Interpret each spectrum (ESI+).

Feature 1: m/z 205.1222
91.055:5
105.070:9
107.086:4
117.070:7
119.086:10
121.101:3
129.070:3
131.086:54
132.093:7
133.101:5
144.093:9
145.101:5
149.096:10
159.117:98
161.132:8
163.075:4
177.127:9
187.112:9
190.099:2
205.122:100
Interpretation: Ion formula C13H17O2+; adduct and structure open. (p = 1.00). RT 9.4 min.
Peak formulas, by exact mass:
91.055 C7H7+ (C6H10O2 lost)
105.070 C8H9+ (C5H8O2 lost)
117.070 C9H9+ (C4H8O2 lost)
119.086 C9H11+ (C4H6O2 lost)
131.086 C10H11+ (C3H6O2 lost)
133.101 C10H13+ (C3H4O2 lost)
145.101 C11H13+ (C2H4O2 lost)
149.096 C10H13O+ (C3H4O lost)
159.117 C12H15+ (CH2O2 lost)
161.132 C12H17+ (CO2 lost)
177.127 C12H17O+ (CO lost)
187.112 C13H15O+ (H2O lost)
205.122 C13H17O2+ (precursor)

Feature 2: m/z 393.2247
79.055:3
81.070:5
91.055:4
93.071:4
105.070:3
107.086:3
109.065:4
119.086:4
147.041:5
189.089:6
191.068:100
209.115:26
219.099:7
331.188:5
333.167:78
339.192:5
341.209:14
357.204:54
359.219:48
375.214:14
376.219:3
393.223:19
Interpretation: C20H34NaO6+; most likely C20H34O6 as [M+Na]+. No structure assigned. (p = 0.98). RT 9.5 min.
Peak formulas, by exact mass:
81.070 C6H9+
91.055 C7H7+
109.065 C7H9O+
147.041 C7H8NaO2+
189.089 C10H14NaO2+
191.068 C9H12NaO3+
209.115 C10H18NaO3+ (C10H16O3 lost)
219.099 C11H16NaO3+ (C9H18O3 lost)
331.188 C18H28NaO4+ (C2H6O2 lost)
333.167 C17H26NaO5+ (C3H8O lost)
375.214 C20H32NaO5+ (H2O lost)
393.223 C20H34NaO6+ (precursor)

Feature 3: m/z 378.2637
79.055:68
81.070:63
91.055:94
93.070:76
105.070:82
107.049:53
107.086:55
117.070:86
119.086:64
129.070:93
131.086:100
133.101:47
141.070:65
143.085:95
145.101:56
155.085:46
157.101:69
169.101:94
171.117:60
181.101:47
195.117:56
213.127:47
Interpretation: C22H36NO4+; most likely C22H32O4 as [M+NH4]+. No structure assigned. (p = 0.94). RT 9.7 min.
Ranked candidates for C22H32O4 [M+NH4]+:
0.47 Iloprost, CC#CCC(C)C(O)C=CC1C(O)CC2CC(=CCCCC(=O)O)CC21
0.53 other
Peak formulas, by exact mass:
79.055 C6H7+
81.070 C6H9+
91.055 C7H7+
93.070 C7H9+
105.070 C8H9+
107.049 C7H7O+
107.086 C8H11+
117.070 C9H9+
119.086 C9H11+
129.070 C10H9+
131.086 C10H11+
133.101 C10H13+
141.070 C11H9+
143.085 C11H11+
145.101 C11H13+
155.085 C12H11+
157.101 C12H13+
169.101 C13H13+
171.117 C13H15+
181.101 C14H13+ (C8H23NO4 lost)
195.117 C15H15+ (C7H21NO4 lost)

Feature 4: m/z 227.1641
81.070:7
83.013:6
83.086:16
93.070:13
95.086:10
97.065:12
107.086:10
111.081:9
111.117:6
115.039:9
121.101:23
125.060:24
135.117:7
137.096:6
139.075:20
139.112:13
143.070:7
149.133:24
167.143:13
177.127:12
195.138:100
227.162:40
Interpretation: C13H23O3+; most likely C13H22O3 as [M+H]+. No structure assigned. (p = 0.93). RT 9.8 min.
Peak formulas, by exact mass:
81.070 C6H9+ (C7H14O3 lost)
83.013 C4H3O2+ (C9H20O lost)
83.086 C6H11+ (C7H12O3 lost)
93.070 C7H9+ (C6H14O3 lost)
95.086 C7H11+ (C6H12O3 lost)
97.065 C6H9O+ (C7H14O2 lost)
107.086 C8H11+ (C5H12O3 lost)
111.081 C7H11O+ (C6H12O2 lost)
111.117 C8H15+ (C5H8O3 lost)
115.039 C5H7O3+ (C8H16 lost)
121.101 C9H13+ (C4H10O3 lost)
125.060 C7H9O2+ (C6H14O lost)
135.117 C10H15+ (C3H8O3 lost)
137.096 C9H13O+ (C4H10O2 lost)
139.075 C8H11O2+ (C5H12O lost)
139.112 C9H15O+ (C4H8O2 lost)
143.070 C7H11O3+ (C6H12 lost)
149.133 C11H17+ (C2H6O3 lost)
167.143 C11H19O+ (C2H4O2 lost)
177.127 C12H17O+ (CH6O2 lost)
195.138 C12H19O2+ (CH4O lost)

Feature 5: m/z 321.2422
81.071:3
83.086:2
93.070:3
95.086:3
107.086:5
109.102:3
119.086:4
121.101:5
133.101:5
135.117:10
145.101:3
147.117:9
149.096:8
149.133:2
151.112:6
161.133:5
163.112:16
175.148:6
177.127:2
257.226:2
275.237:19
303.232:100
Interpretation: C20H33O3+; most likely C20H32O3 as [M+H]+. No structure assigned. (p = 0.90). RT 9.6 min.
Ranked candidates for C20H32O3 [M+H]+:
0.41 12,15-Epoxy-13,14-dimethyloctadeca-12,14,16-trienoic acid, CC=Cc1oc(CCCCCCCCCCC(=O)O)c(C)c1C
0.06 6-Oxocativic acid, CC1=CC(=O)C2C(C)(C)CCCC2(C)C1CCC(C)CC(=O)O
0.53 other
Peak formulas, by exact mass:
107.086 C8H11+
121.101 C9H13+
133.101 C10H13+ (C10H20O3 lost)
135.117 C10H15+ (C10H18O3 lost)
147.117 C11H15+ (C9H18O3 lost)
149.096 C10H13O+ (C10H20O2 lost)
151.112 C10H15O+ (C10H18O2 lost)
161.133 C12H17+ (C8H16O3 lost)
163.112 C11H15O+ (C9H18O2 lost)
175.148 C13H19+ (C7H14O3 lost)
275.237 C19H31O+ (CH2O2 lost)
303.232 C20H31O2+ (H2O lost)

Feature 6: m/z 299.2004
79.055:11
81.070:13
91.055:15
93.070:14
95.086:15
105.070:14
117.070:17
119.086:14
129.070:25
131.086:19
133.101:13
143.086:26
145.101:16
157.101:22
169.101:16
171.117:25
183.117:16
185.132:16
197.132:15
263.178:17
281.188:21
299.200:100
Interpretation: Ion formula C20H27O2+; adduct and structure open. (p = 1.00). RT 9.7 min.
Peak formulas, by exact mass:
79.055 C6H7+
81.070 C6H9+
91.055 C7H7+
93.070 C7H9+
95.086 C7H11+
105.070 C8H9+ (C12H18O2 lost)
117.070 C9H9+ (C11H18O2 lost)
119.086 C9H11+ (C11H16O2 lost)
129.070 C10H9+ (C10H18O2 lost)
131.086 C10H11+ (C10H16O2 lost)
133.101 C10H13+ (C10H14O2 lost)
143.086 C11H11+ (C9H16O2 lost)
145.101 C11H13+ (C9H14O2 lost)
157.101 C12H13+ (C8H14O2 lost)
169.101 C13H13+ (C7H14O2 lost)
171.117 C13H15+ (C7H12O2 lost)
183.117 C14H15+ (C6H12O2 lost)
185.132 C14H17+ (C6H10O2 lost)
197.132 C15H17+ (C5H10O2 lost)
299.200 C20H27O2+ (precursor)

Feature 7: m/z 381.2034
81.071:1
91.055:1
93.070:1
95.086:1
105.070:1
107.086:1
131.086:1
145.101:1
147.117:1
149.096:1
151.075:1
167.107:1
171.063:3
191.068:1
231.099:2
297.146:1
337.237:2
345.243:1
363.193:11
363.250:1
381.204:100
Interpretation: C22H30NaO4+; most likely C22H30O4 as [M+Na]+. No structure assigned. Likely class: Fatty Acyls. (p = 0.96). RT 9.7 min.
Ranked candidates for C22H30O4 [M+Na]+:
0.17 13-epi-13-J4-NeuroP, CCC1C(=O)C=CC1C=CC(O)CC=CCC=CCC=CCCC(=O)O
0.06 13-epi-13-A4-NeuroP, CCC1C=CC(=O)C1C=CC(O)CC=CCC=CCC=CCCC(=O)O
0.06 CCC=CCC1C(=O)C=CC1C=CC(O)CC=CCC=CCCC(=O)O
0.71 other
Peak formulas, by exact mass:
81.071 C6H9+
91.055 C7H7+
93.070 C7H9+
95.086 C7H11+
105.070 C8H9+
107.086 C8H11+
131.086 C10H11+
145.101 C11H13+
147.117 C11H15+
149.096 C10H13O+
151.075 C9H11O2+
167.107 C10H15O2+
171.063 C6H12NaO4+
191.068 C9H12NaO3+ (C13H18O lost)
231.099 C12H16NaO3+ (C10H14O lost)
297.146 C17H22NaO3+ (C5H8O lost)
363.193 C22H28NaO3+ (H2O lost)
381.204 C22H30NaO4+ (precursor)

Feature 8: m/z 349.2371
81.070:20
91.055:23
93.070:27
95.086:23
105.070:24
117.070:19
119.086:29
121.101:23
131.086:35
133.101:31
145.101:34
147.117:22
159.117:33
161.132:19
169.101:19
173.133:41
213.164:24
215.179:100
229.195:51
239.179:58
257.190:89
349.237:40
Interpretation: Ion formula C21H33O4+; adduct and structure open. (p = 1.00). RT 9.7 min.
Peak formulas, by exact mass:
81.070 C6H9+
91.055 C7H7+
93.070 C7H9+
95.086 C7H11+
105.070 C8H9+
117.070 C9H9+
119.086 C9H11+
121.101 C9H13+
131.086 C10H11+
133.101 C10H13+
145.101 C11H13+
147.117 C11H15+
159.117 C12H15+ (C9H18O4 lost)
161.132 C12H17+ (C9H16O4 lost)
169.101 C13H13+ (C8H20O4 lost)
173.133 C13H17+ (C8H16O4 lost)
213.164 C16H21+ (C5H12O4 lost)
215.179 C16H23+ (C5H10O4 lost)
229.195 C17H25+ (C4H8O4 lost)
239.179 C18H23+ (C3H10O4 lost)
257.190 C18H25O+ (C3H8O3 lost)
349.237 C21H33O4+ (precursor)

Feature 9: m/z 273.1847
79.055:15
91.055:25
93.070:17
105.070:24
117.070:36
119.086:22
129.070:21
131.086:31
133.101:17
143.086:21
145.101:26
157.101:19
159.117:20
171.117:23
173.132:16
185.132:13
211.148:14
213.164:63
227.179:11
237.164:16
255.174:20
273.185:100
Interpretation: Ion formula C18H25O2+; adduct and structure open. (p = 1.00). RT 9.8 min.
Peak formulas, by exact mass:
79.055 C6H7+ (C12H18O2 lost)
91.055 C7H7+ (C11H18O2 lost)
93.070 C7H9+ (C11H16O2 lost)
105.070 C8H9+ (C10H16O2 lost)
117.070 C9H9+ (C9H16O2 lost)
119.086 C9H11+ (C9H14O2 lost)
129.070 C10H9+ (C8H16O2 lost)
131.086 C10H11+ (C8H14O2 lost)
133.101 C10H13+ (C8H12O2 lost)
143.086 C11H11+ (C7H14O2 lost)
145.101 C11H13+ (C7H12O2 lost)
157.101 C12H13+ (C6H12O2 lost)
159.117 C12H15+ (C6H10O2 lost)
171.117 C13H15+ (C5H10O2 lost)
173.132 C13H17+ (C5H8O2 lost)
185.132 C14H17+ (C4H8O2 lost)
211.148 C16H19+ (C2H6O2 lost)
213.164 C16H21+ (C2H4O2 lost)
227.179 C17H23+ (CH2O2 lost)
237.164 C18H21+ (2 H2O lost)
255.174 C18H23O+ (H2O lost)
273.185 C18H25O2+ (precursor)

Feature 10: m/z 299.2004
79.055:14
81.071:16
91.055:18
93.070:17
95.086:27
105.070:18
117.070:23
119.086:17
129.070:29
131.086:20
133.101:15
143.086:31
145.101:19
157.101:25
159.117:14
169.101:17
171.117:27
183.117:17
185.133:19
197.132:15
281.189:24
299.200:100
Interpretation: Ion formula C20H27O2+; adduct and structure open. (p = 1.00). RT 9.8 min.
Peak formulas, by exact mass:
79.055 C6H7+
81.071 C6H9+
91.055 C7H7+
93.070 C7H9+
95.086 C7H11+
105.070 C8H9+ (C12H18O2 lost)
117.070 C9H9+ (C11H18O2 lost)
119.086 C9H11+ (C11H16O2 lost)
129.070 C10H9+ (C10H18O2 lost)
131.086 C10H11+ (C10H16O2 lost)
133.101 C10H13+ (C10H14O2 lost)
143.086 C11H11+ (C9H16O2 lost)
145.101 C11H13+ (C9H14O2 lost)
157.101 C12H13+ (C8H14O2 lost)
159.117 C12H15+ (C8H12O2 lost)
169.101 C13H13+ (C7H14O2 lost)
171.117 C13H15+ (C7H12O2 lost)
183.117 C14H15+ (C6H12O2 lost)
185.133 C14H17+ (C6H10O2 lost)
197.132 C15H17+ (C5H10O2 lost)
299.200 C20H27O2+ (precursor)

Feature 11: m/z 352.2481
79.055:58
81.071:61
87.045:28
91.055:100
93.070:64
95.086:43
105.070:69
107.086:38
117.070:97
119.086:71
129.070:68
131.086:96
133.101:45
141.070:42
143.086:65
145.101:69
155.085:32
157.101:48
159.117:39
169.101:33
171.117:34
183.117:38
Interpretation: C20H34NO4+; most likely C20H30O4 as [M+NH4]+. No structure assigned. (p = 0.97). RT 9.6 min.
Peak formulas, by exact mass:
79.055 C6H7+
81.071 C6H9+
87.045 C4H7O2+
91.055 C7H7+
93.070 C7H9+
95.086 C7H11+
105.070 C8H9+
107.086 C8H11+
117.070 C9H9+
119.086 C9H11+
129.070 C10H9+
131.086 C10H11+
133.101 C10H13+
141.070 C11H9+
143.086 C11H11+
145.101 C11H13+
155.085 C12H11+ (C8H23NO4 lost)
157.101 C12H13+ (C8H21NO4 lost)
159.117 C12H15+ (C8H19NO4 lost)
169.101 C13H13+ (C7H21NO4 lost)
171.117 C13H15+ (C7H19NO4 lost)
183.117 C14H15+ (C6H19NO4 lost)

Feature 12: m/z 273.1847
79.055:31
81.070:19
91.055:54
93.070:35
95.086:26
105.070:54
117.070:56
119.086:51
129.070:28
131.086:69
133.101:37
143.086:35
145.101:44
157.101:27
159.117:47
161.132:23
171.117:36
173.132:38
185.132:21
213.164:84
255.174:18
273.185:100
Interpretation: Ion formula C18H25O2+; adduct and structure open. (p = 1.00). RT 9.7 min.
Peak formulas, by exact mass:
79.055 C6H7+ (C12H18O2 lost)
81.070 C6H9+ (C12H16O2 lost)
91.055 C7H7+ (C11H18O2 lost)
93.070 C7H9+ (C11H16O2 lost)
95.086 C7H11+ (C11H14O2 lost)
105.070 C8H9+ (C10H16O2 lost)
117.070 C9H9+ (C9H16O2 lost)
119.086 C9H11+ (C9H14O2 lost)
129.070 C10H9+ (C8H16O2 lost)
131.086 C10H11+ (C8H14O2 lost)
133.101 C10H13+ (C8H12O2 lost)
143.086 C11H11+ (C7H14O2 lost)
145.101 C11H13+ (C7H12O2 lost)
157.101 C12H13+ (C6H12O2 lost)
159.117 C12H15+ (C6H10O2 lost)
161.132 C12H17+ (C6H8O2 lost)
171.117 C13H15+ (C5H10O2 lost)
173.132 C13H17+ (C5H8O2 lost)
185.132 C14H17+ (C4H8O2 lost)
213.164 C16H21+ (C2H4O2 lost)
255.174 C18H23O+ (H2O lost)
273.185 C18H25O2+ (precursor)

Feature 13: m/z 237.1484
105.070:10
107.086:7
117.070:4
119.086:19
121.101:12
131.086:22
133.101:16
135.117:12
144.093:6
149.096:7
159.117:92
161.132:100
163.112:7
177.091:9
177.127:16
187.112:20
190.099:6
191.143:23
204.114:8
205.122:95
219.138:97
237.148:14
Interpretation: C14H21O3+; most likely C14H20O3 as [M+H]+. No structure assigned. (p = 0.90). RT 9.5 min.
Peak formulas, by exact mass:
105.070 C8H9+ (C6H12O3 lost)
107.086 C8H11+ (C6H10O3 lost)
117.070 C9H9+ (C5H12O3 lost)
119.086 C9H11+ (C5H10O3 lost)
121.101 C9H13+ (C5H8O3 lost)
131.086 C10H11+ (C4H10O3 lost)
133.101 C10H13+ (C4H8O3 lost)
135.117 C10H15+ (C4H6O3 lost)
149.096 C10H13O+ (C4H8O2 lost)
159.117 C12H15+ (C2H6O3 lost)
161.132 C12H17+ (C2H4O3 lost)
163.112 C11H15O+ (C3H6O2 lost)
177.091 C11H13O2+ (C3H8O lost)
177.127 C12H17O+ (C2H4O2 lost)
187.112 C13H15O+ (CH6O2 lost)
191.143 C13H19O+ (CH2O2 lost)
205.122 C13H17O2+ (CH4O lost)
219.138 C14H19O2+ (H2O lost)
237.148 C14H21O3+ (precursor)

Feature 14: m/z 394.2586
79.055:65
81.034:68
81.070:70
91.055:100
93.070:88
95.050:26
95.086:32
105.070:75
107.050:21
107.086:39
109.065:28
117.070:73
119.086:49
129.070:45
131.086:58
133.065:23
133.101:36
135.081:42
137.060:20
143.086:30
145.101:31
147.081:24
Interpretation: C22H36NO5+; most likely C22H32O5 as [M+NH4]+. No structure assigned. (p = 0.95). RT 9.6 min.
Peak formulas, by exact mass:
79.055 C6H7+
81.034 C5H5O+
81.070 C6H9+
91.055 C7H7+
93.070 C7H9+
95.050 C6H7O+
95.086 C7H11+
105.070 C8H9+
107.050 C7H7O+
107.086 C8H11+
109.065 C7H9O+
117.070 C9H9+
119.086 C9H11+
129.070 C10H9+
131.086 C10H11+
133.065 C9H9O+
133.101 C10H13+
135.081 C9H11O+
137.060 C8H9O2+
143.086 C11H11+
145.101 C11H13+
147.081 C10H11O+

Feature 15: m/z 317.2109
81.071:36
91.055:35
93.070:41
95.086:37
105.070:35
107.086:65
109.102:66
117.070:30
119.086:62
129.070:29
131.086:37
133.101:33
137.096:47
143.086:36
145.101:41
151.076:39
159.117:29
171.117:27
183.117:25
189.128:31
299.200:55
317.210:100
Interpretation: C20H29O3+; most likely C20H28O3 as [M+H]+. No structure assigned. (p = 0.76). RT 9.5 min.
Ranked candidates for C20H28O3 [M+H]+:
0.18 hydroxyretinoate, CC(C=CC1=C(C)C(O)CCC1(C)C)=CC=CC(C)=CC(=O)O
0.07 CC(C=CC1=C(C)C(=O)C(O)CC1(C)C)=CC=CC(C)=CCO
0.05 CC(C=CC=C(C)C=CC(=O)C1(C)CC(O)CC1(C)C)=CC=O
0.03 CC(C=CC=C(C)C=CC12OC1(C)CC(O)CC2(C)C)=CC=O (in silico)
0.67 other
Peak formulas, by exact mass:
81.071 C6H9+
91.055 C7H7+
93.070 C7H9+
95.086 C7H11+
105.070 C8H9+
107.086 C8H11+
109.102 C8H13+
117.070 C9H9+
119.086 C9H11+ (C11H18O3 lost)
129.070 C10H9+ (C10H20O3 lost)
131.086 C10H11+ (C10H18O3 lost)
133.101 C10H13+ (C10H16O3 lost)
137.096 C9H13O+ (C11H16O2 lost)
143.086 C11H11+ (C9H18O3 lost)
145.101 C11H13+ (C9H16O3 lost)
151.076 C9H11O2+ (C11H18O lost)
159.117 C12H15+ (C8H14O3 lost)
171.117 C13H15+ (C7H14O3 lost)
183.117 C14H15+ (C6H14O3 lost)
189.128 C13H17O+ (C7H12O2 lost)
299.200 C20H27O2+ (H2O lost)
317.210 C20H29O3+ (precursor)

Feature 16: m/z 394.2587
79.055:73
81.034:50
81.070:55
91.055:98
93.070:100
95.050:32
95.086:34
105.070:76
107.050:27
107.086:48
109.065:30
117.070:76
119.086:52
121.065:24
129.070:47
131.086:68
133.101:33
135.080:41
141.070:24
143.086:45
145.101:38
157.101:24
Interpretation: C22H36NO5+; most likely C22H32O5 as [M+NH4]+. No structure assigned. (p = 0.94). RT 9.5 min.
Peak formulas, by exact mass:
79.055 C6H7+
81.034 C5H5O+
81.070 C6H9+
91.055 C7H7+
93.070 C7H9+
95.050 C6H7O+
95.086 C7H11+
105.070 C8H9+
107.050 C7H7O+
107.086 C8H11+
109.065 C7H9O+
117.070 C9H9+
119.086 C9H11+
121.065 C8H9O+
129.070 C10H9+
131.086 C10H11+
133.101 C10H13+
135.080 C9H11O+
141.070 C11H9+
143.086 C11H11+
145.101 C11H13+
157.101 C12H13+

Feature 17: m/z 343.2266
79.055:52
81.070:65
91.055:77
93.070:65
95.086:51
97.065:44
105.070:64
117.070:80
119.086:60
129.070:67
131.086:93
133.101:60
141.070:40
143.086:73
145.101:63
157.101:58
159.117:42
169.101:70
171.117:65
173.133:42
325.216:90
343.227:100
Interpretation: Ion formula C22H31O3+; adduct and structure open. (p = 1.00). RT 9.7 min.
Peak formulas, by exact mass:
79.055 C6H7+
81.070 C6H9+
91.055 C7H7+
93.070 C7H9+
95.086 C7H11+
97.065 C6H9O+
105.070 C8H9+
117.070 C9H9+
119.086 C9H11+
129.070 C10H9+
131.086 C10H11+
133.101 C10H13+
141.070 C11H9+
143.086 C11H11+
145.101 C11H13+ (C11H18O3 lost)
157.101 C12H13+ (C10H18O3 lost)
159.117 C12H15+ (C10H16O3 lost)
169.101 C13H13+ (C9H18O3 lost)
171.117 C13H15+ (C9H16O3 lost)
173.133 C13H17+ (C9H14O3 lost)
325.216 C22H29O2+ (H2O lost)
343.227 C22H31O3+ (precursor)

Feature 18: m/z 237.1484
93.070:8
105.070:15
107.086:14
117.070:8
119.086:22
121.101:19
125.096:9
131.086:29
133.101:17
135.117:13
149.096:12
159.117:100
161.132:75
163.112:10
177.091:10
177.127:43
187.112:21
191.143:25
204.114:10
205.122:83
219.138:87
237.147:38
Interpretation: C14H21O3+; most likely C14H20O3 as [M+H]+. No structure assigned. (p = 0.90). RT 9.6 min.
Peak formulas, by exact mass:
93.070 C7H9+ (C7H12O3 lost)
105.070 C8H9+ (C6H12O3 lost)
107.086 C8H11+ (C6H10O3 lost)
117.070 C9H9+ (C5H12O3 lost)
119.086 C9H11+ (C5H10O3 lost)
121.101 C9H13+ (C5H8O3 lost)
125.096 C8H13O+ (C6H8O2 lost)
131.086 C10H11+ (C4H10O3 lost)
133.101 C10H13+ (C4H8O3 lost)
135.117 C10H15+ (C4H6O3 lost)
149.096 C10H13O+ (C4H8O2 lost)
159.117 C12H15+ (C2H6O3 lost)
161.132 C12H17+ (C2H4O3 lost)
163.112 C11H15O+ (C3H6O2 lost)
177.091 C11H13O2+ (C3H8O lost)
177.127 C12H17O+ (C2H4O2 lost)
187.112 C13H15O+ (CH6O2 lost)
191.143 C13H19O+ (CH2O2 lost)
204.114 C13H16O2+•
205.122 C13H17O2+ (CH4O lost)
219.138 C14H19O2+ (H2O lost)
237.147 C14H21O3+ (precursor)

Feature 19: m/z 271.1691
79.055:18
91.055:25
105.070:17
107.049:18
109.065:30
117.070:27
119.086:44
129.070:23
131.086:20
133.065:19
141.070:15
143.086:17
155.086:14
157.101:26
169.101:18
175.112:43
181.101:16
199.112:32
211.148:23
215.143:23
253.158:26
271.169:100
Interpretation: Ion formula C18H23O2+; adduct and structure open. (p = 1.00). RT 9.7 min.
Peak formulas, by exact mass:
79.055 C6H7+ (C12H16O2 lost)
91.055 C7H7+ (C11H16O2 lost)
105.070 C8H9+ (C10H14O2 lost)
107.049 C7H7O+ (C11H16O lost)
109.065 C7H9O+ (C11H14O lost)
117.070 C9H9+ (C9H14O2 lost)
119.086 C9H11+ (C9H12O2 lost)
129.070 C10H9+ (C8H14O2 lost)
131.086 C10H11+ (C8H12O2 lost)
133.065 C9H9O+ (C9H14O lost)
141.070 C11H9+ (C7H14O2 lost)
143.086 C11H11+ (C7H12O2 lost)
155.086 C12H11+ (C6H12O2 lost)
157.101 C12H13+ (C6H10O2 lost)
169.101 C13H13+ (C5H10O2 lost)
175.112 C12H15O+ (C6H8O lost)
181.101 C14H13+ (C4H10O2 lost)
199.112 C14H15O+ (C4H8O lost)
211.148 C16H19+ (C2H4O2 lost)
215.143 C15H19O+ (C3H4O lost)
253.158 C18H21O+ (H2O lost)
271.169 C18H23O2+ (precursor)

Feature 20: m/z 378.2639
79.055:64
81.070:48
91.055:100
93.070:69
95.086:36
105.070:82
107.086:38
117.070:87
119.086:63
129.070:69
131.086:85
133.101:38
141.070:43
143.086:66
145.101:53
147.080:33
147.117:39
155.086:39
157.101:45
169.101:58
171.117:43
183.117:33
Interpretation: Ion formula C22H36NO4+; adduct and structure open. (p = 1.00). RT 9.8 min.
Peak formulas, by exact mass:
79.055 C6H7+
81.070 C6H9+
91.055 C7H7+
93.070 C7H9+
95.086 C7H11+
105.070 C8H9+
107.086 C8H11+
117.070 C9H9+
119.086 C9H11+
129.070 C10H9+
131.086 C10H11+
133.101 C10H13+
141.070 C11H9+
143.086 C11H11+
145.101 C11H13+
147.080 C10H11O+
147.117 C11H15+
155.086 C12H11+
157.101 C12H13+
169.101 C13H13+
171.117 C13H15+
183.117 C14H15+ (C8H21NO4 lost)

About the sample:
Source given for the study: Lingulodinium
Instrument: Q Exactive
Material: seawater dissolved organic matter (PPL extracted)
Setting: coastal pier, red tide bloom
Method: positive mode
Study: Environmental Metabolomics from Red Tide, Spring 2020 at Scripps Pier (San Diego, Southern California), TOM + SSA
